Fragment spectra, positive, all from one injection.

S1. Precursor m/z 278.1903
58.066:3[C3H8N+ dimethyliminium] 84.081:6[C5H10N+ loss of C15H14] 91.054:26[C7H7+ benzyl/tropylium] 92.058:2 105.070:21[C8H9+ loss of C12H15N] 106.073:2 117.070:20[C9H9+ loss of C11H15N] 118.073:2 129.070:2[C10H9+ loss of C10H15N] 155.086:6[C12H11+ loss of C8H13N] 178.078:2 179.086:2[C14H11+ loss of C6H13N] 191.086:10[C15H11+ loss of C5H13N] 192.088:1 204.094:1 205.102:4[C16H13+ loss of C4H11N] 206.105:1 218.109:4[C17H14+•] 233.132:31[C18H17+ loss of C2H7N] 234.136:7 278.190:100[C20H24N+ (precursor)]
-> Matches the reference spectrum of Amitriptyline. Formula C20H23N, ion [M+H]+, structure C(CC=C1c2ccccc2CCc2ccccc21)N(C)C. RT = 4.6 min

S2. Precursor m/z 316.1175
64.978:4 90.977:4 109.065:3 284.092:100[C16H14NO4+ loss of CH4O] 285.095:21 301.089:6 302.102:60[C16H16NO5+ loss of CH2] 303.106:9 316.118:4[C17H18NO5+ (precursor)]
-> Likely formula C17H17NO5 ([M+H]+, ion C17H18NO5+). RT = 4.6 min

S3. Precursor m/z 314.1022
64.978:11 90.977:8 149.060:6[C9H9O2+ loss of C8H7NO3] 178.958:5 246.945:4 266.099:3 282.076:36[C16H12NO4+ loss of CH4O] 283.080:8 284.092:27[C16H14NO4+ loss of CH2O] 300.087:100[C16H14NO5+ loss of CH2] 301.091:19 302.103:15
-> Likely formula C17H15NO5 ([M+H]+, ion C17H16NO5+). RT = 4.6 min.
Possible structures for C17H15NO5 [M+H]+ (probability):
methyl 4-[(3-oxo-4H-1,4-benzoxazin-6-yl)oxymethyl]benzoate, COC(=O)c1ccc(COc2ccc3c(c2)NC(=O)CO3)cc1: 0.21
not listed: 0.79

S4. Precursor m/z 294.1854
58.066:4 90.977:51 91.054:59[C7H7+] 92.058:3 105.070:39[C8H9+ loss of C12H15NO] 106.073:4 117.070:43[C9H9+ loss of C11H15NO] 118.073:4 155.086:13[C12H11+ loss of C8H13NO] 157.050:4 158.964:21 191.086:19[C15H11+ loss of C5H13NO] 205.102:4 218.109:7 226.952:4 233.133:100[C18H17+ loss of C2H7NO] 234.136:21 294.185:35[C20H24NO+ (precursor)]
-> Composition C20H24NO+; not identified further. RT = 4.7 min

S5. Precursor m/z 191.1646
57.070:18[C4H9+ loss of C6H14O3] 59.050:100[C3H7O+ loss of C7H16O2] 60.053:4 110.009:6 128.020:23
-> Likely formula C10H22O3 ([M+H]+, ion C10H23O3+). RT = 4.7 min.
Possible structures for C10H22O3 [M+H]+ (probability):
1-(1-butoxypropan-2-yloxy)propan-2-ol, CCCCOCC(C)OCC(C)O: 0.27
2-(2-butoxypropoxy)propan-1-ol, CCCCOC(C)COC(C)CO: 0.05
3-(3-butoxypropoxy)propan-1-ol, CCCCOCCCOCCCO (in silico): 0.03
1-(2-butoxypropoxy)propan-2-ol, CCCCOC(C)COCC(C)O: 0.03
not listed: 0.62

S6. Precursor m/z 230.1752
95.086:3 109.101:12[C8H13+ loss of C4H11NO3] 111.081:10[C7H11O+ loss of C5H13NO2] 119.086:9[C9H11+ loss of C3H13NO3] 121.101:30[C9H13+ loss of C3H11NO3] 122.105:3 124.087:3 125.133:3 133.050:4 135.117:8[C10H15+ loss of C2H9NO3] 137.096:41[C9H13O+ loss of C3H11NO2] 138.100:5 148.087:5 149.133:22[C11H17+ loss of CH7NO3] 150.136:5 153.128:5[C10H17O+ loss of C2H7NO2] 155.107:5[C9H15O2+ loss of C3H9NO] 157.050:4 159.117:6[C12H15+ loss of H9NO3] 167.143:3 177.128:50[C12H17O+ loss of 2 H2O + NH3] 178.131:8 195.139:100[C12H19O2+ loss of H2O + NH3] 196.142:17 213.149:12[C12H21O3+ loss of NH3]
-> Likely formula C12H20O3 ([M+NH4]+, ion C12H24NO3+). RT = 4.7 min

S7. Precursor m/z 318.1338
74.097:6[C4H12N+] 90.977:9 97.065:8[C6H9O+] 101.060:7[C5H9O2+] 119.944:6 141.920:6 187.102:6 221.919:6 272.092:100[C15H14NO4+ loss of C2H6O] 273.095:18 285.028:6 289.025:6 290.102:43[C15H16NO5+ loss of C2H4]
-> Likely formula C17H19NO5 ([M+H]+, ion C17H20NO5+). RT = 4.8 min

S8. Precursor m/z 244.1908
67.055:3 69.070:3 81.070:10[C6H9+ loss of C7H17NO3] 83.086:7[C6H11+ loss of C7H15NO3] 95.086:7[C7H11+ loss of C6H15NO3] 97.065:3 97.101:5[C7H13+ loss of C6H13NO3] 107.086:7[C8H11+ loss of C5H15NO3] 107.967:3 121.101:5[C9H13+ loss of C4H13NO3] 163.148:16[C12H19+ loss of CH7NO3] 173.133:4 180.175:28[C12H22N+ loss of CH2O2 + H2O] 181.159:4 198.186:4[C12H24NO+ loss of CH2O2] 208.170:14[C13H22NO+ loss of 2 H2O] 226.180:100[C13H24NO2+ loss of H2O] 227.184:14
-> Likely formula C13H25NO3 ([M+H]+, ion C13H26NO3+). RT = 4.8 min.
Possible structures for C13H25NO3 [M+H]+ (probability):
13-amino-13-oxotridecanoic acid, NC(=O)CCCCCCCCCCCC(=O)O (in silico): 0.21
not listed: 0.79

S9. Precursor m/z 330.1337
284.092:100[C16H14NO4+ loss of C2H6O] 285.095:20 302.102:45[C16H16NO5+ loss of C2H4] 303.106:8
-> Likely formula C18H19NO5 ([M+H]+, ion C18H20NO5+). RT = 4.8 min

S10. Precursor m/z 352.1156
80.948:2 90.977:2 158.964:1 324.085:1[C16H15NNaO5+ loss of C2H4] 334.105:14[C18H17NNaO4+ loss of H2O] 335.108:3 352.116:100[C18H19NNaO5+ (precursor)]
-> Likely formula C18H19NO5 ([M+Na]+, ion C18H19NNaO5+). This ion alone may not settle the call. RT = 4.8 min

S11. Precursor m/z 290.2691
56.050:4[C3H6N+] 57.070:2[C4H9+] 58.066:3[C3H8N+] 71.086:1[C5H11+] 74.060:6[C3H8NO+] 86.060:1[C4H8NO+] 88.076:4[C4H10NO+] 90.977:2 91.888:2 116.058:1 118.086:3[C5H12NO2+ loss of C11H24O] 122.082:7[C4H12NO3+ loss of C12H24] 242.248:26[C15H32NO+ loss of CH4O2] 243.252:4 272.259:1[C16H34NO2+ loss of H2O] 290.269:100[C16H36NO3+ (precursor)]
-> Likely formula C16H35NO3 ([M+H]+, ion C16H36NO3+). RT = 5.0 min.
Possible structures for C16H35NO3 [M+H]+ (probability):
N,N-bis(2-hydroxyethyl)dodecan-1-amine oxide, CCCCCCCCCCCC[N+]([O-])(CCO)CCO: 0.49
not listed: 0.51

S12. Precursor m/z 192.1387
59.050:4[C3H7O+ loss of C9H11N] 82.014:3 87.044:8 100.076:5[C5H10NO+ loss of C7H8] 110.009:9 119.049:100[C8H7O+ loss of C4H11N] 120.053:10 128.020:33 130.017:4 135.044:5 192.139:64[C12H18NO+ (precursor)]
-> Composition C12H18NO+; not identified further. RT = 5.0 min

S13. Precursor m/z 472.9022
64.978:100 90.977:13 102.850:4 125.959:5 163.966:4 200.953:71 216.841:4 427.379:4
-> Unknown. RT = 5.2 min

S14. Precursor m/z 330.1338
64.978:13 67.910:7 76.977:5 90.977:7 95.086:7[C7H11+] 97.065:9[C6H9O+] 147.813:7 149.060:13[C9H9O2+ loss of C9H11NO3] 170.060:7[C11H8NO+ loss of C7H12O4] 185.118:7 284.092:100[C16H14NO4+ loss of C2H6O] 285.095:15 295.227:16 302.102:47[C16H16NO5+ loss of C2H4] 303.106:13
-> Likely formula C18H19NO5 ([M+H]+, ion C18H20NO5+). RT = 5.2 min

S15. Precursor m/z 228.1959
55.055:21[C4H7+ loss of C9H19NO2] 67.055:34[C5H7+ loss of C8H19NO2] 69.070:19[C5H9+ loss of C8H17NO2] 71.049:5[C4H7O+ loss of C9H19NO] 79.054:5[C6H7+ loss of C7H19NO2] 81.070:42[C6H9+ loss of C7H17NO2] 83.086:41[C6H11+ loss of C7H15NO2] 85.065:6[C5H9O+ loss of C8H17NO] 90.977:7 91.054:6[C7H7+ loss of C6H19NO2] 93.070:11[C7H9+ loss of C6H17NO2] 95.086:100[C7H11+ loss of C6H15NO2] 96.089:9 97.065:9[C6H9O+ loss of C7H17NO] 97.101:29[C7H13+ loss of C6H13NO2] 105.070:7[C8H9+ loss of C5H17NO2] 107.086:6[C8H11+ loss of C5H15NO2] 109.101:67[C8H13+ loss of C5H13NO2] 110.105:6 111.081:10[C7H11O+ loss of C6H15NO] 119.086:19[C9H11+ loss of C4H15NO2] 121.101:7[C9H13+ loss of C4H13NO2] 123.081:5[C8H11O+ loss of C5H15NO] 123.117:8[C9H15+ loss of C4H11NO2] 133.101:23[C10H13+ loss of C3H13NO2] 135.117:6[C10H15+ loss of C3H11NO2] 137.096:7 147.117:13[C11H15+ loss of C2H11NO2] 149.133:7[C11H17+ loss of C2H9NO2] 151.148:9[C11H19+ loss of C2H7NO2] 175.148:58[C13H19+ loss of 2 H2O + NH3] 176.152:9 193.159:19[C13H21O+ loss of H2O + NH3] 211.169:7[C13H23O2+ loss of NH3] 212.066:15 228.196:10[C13H26NO2+ (precursor)]
-> Composition C13H26NO2+; not identified further. Class: Fatty Acyls. RT = 5.3 min

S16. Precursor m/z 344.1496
82.945:5 89.060:19 90.977:17 123.080:4 133.086:12 140.069:5 161.091:4 194.840:3 259.875:4 267.948:4 295.761:3 298.107:100[C17H16NO4+ loss of C2H6O] 299.110:26 316.118:32[C17H18NO5+ loss of C2H4] 317.121:3 327.202:6
-> Likely formula C19H21NO5 ([M+H]+, ion C19H22NO5+). RT = 5.4 min

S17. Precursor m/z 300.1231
268.097:100[C16H14NO3+ loss of CH4O] 269.100:19 286.107:15[C16H16NO4+ loss of CH2]
-> Likely formula C17H17NO4 ([M+H]+, ion C17H18NO4+). RT = 5.4 min.
Possible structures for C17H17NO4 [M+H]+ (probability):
COC(=O)c1cc2cc3c4c(c2oc1=O)CCCN4CCC3 (in silico): 0.20
not listed: 0.80

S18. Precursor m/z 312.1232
57.070:7[C4H9+] 90.977:6 107.967:7 153.054:6[C8H9O3+ loss of C10H9NO] 209.117:52 210.092:6[C14H12NO+ loss of C4H6O3] 210.121:11 237.112:30 238.115:5 255.122:4 266.081:100[C16H12NO3+ loss of C2H6O] 267.084:14 284.092:47[C16H14NO4+ loss of C2H4] 285.095:7
-> Likely formula C18H17NO4 ([M+H]+, ion C18H18NO4+). RT = 5.5 min

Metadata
Mass spectrometer: Q Exactive
Study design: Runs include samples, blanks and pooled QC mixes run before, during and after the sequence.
Run type: pooled QC
Method: end of sequence
Title: Laboratory UC Berkeley Metabolomics
